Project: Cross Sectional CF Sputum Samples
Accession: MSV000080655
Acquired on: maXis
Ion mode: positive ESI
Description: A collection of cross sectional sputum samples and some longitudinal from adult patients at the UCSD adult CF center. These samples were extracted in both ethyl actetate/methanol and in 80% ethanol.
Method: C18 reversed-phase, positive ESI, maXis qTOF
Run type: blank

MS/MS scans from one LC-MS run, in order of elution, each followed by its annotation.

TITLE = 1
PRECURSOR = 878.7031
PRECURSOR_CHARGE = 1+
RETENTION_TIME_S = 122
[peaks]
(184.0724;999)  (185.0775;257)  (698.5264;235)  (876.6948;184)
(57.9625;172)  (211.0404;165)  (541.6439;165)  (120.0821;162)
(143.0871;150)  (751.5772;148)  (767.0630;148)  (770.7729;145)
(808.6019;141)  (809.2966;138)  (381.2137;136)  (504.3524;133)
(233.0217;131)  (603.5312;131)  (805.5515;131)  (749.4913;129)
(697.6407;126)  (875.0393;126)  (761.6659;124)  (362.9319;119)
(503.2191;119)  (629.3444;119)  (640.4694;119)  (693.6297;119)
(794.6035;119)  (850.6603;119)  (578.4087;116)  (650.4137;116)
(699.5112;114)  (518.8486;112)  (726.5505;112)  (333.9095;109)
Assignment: [M+H]+ of PC O-44:5, C52H96NO7P (rule-based lipid annotation).
Annotated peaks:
  m/z 794.6035 C46H85NO7P+ (C6H12 lost)
  m/z 726.5505 C42H79O7P+•
  m/z 698.5264 C40H75O7P+•
  m/z 640.4694 C36H67NO6P+
  m/z 603.5312 C39H71O4+
  m/z 211.0404 C13H7O3+

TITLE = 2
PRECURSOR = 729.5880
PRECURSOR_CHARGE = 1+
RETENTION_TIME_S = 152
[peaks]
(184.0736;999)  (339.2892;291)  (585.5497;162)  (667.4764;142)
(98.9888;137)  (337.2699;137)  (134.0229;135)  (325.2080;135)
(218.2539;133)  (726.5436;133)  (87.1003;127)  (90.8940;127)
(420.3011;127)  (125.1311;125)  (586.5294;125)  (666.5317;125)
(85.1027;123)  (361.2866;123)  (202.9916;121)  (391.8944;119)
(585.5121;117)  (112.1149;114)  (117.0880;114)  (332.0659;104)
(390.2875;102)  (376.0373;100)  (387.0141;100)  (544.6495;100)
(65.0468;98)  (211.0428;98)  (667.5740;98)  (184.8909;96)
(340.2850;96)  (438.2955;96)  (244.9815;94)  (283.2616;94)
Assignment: Lipid: SM 36:2;O2 (C41H81N2O6P, [M+H]+). Only the total of carbons and double bonds is known.
Annotated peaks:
  m/z 666.5317 C40H75O5P+•
  m/z 586.5294 C35H73NO3P+ (C6H9NO3 lost)
  m/z 438.2955 C21H45NO6P+
  m/z 340.2850 C20H38NO3+
  m/z 339.2892 C21H39O3+
  m/z 283.2616 C18H35O2+
  m/z 134.0229 C7H4NO2+

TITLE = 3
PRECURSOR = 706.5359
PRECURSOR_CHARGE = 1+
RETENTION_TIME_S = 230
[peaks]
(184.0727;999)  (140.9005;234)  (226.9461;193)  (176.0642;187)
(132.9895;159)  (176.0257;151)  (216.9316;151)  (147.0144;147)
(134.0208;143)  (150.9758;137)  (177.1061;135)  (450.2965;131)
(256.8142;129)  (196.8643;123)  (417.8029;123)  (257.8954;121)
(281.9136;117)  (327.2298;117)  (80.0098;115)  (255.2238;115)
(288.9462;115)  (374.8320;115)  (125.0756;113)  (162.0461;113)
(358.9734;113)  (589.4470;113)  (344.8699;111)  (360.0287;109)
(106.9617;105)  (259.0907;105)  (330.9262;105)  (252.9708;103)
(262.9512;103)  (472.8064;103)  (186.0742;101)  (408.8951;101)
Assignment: Fragments are those of a phosphatidylcholine. Mass fits PC 30:0, C38H76NO8P, as [M+H]+.
Annotated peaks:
  m/z 450.2965 C22H45NO6P+

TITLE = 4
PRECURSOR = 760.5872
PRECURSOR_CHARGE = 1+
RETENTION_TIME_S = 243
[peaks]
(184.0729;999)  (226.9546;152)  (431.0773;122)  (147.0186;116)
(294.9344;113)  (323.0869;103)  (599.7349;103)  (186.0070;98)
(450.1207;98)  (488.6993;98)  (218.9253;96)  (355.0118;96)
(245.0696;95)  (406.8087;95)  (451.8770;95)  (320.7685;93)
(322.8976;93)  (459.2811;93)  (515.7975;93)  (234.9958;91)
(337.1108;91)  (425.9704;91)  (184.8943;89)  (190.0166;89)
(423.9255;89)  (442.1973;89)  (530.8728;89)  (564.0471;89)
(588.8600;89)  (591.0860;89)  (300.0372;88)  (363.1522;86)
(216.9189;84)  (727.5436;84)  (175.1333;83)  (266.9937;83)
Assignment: [M+H]+ of PC 34:1, C42H82NO8P (rule-based lipid annotation). Sum composition; the individual chains are not resolved.
Annotated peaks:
  m/z 175.1333 C9H19O3+
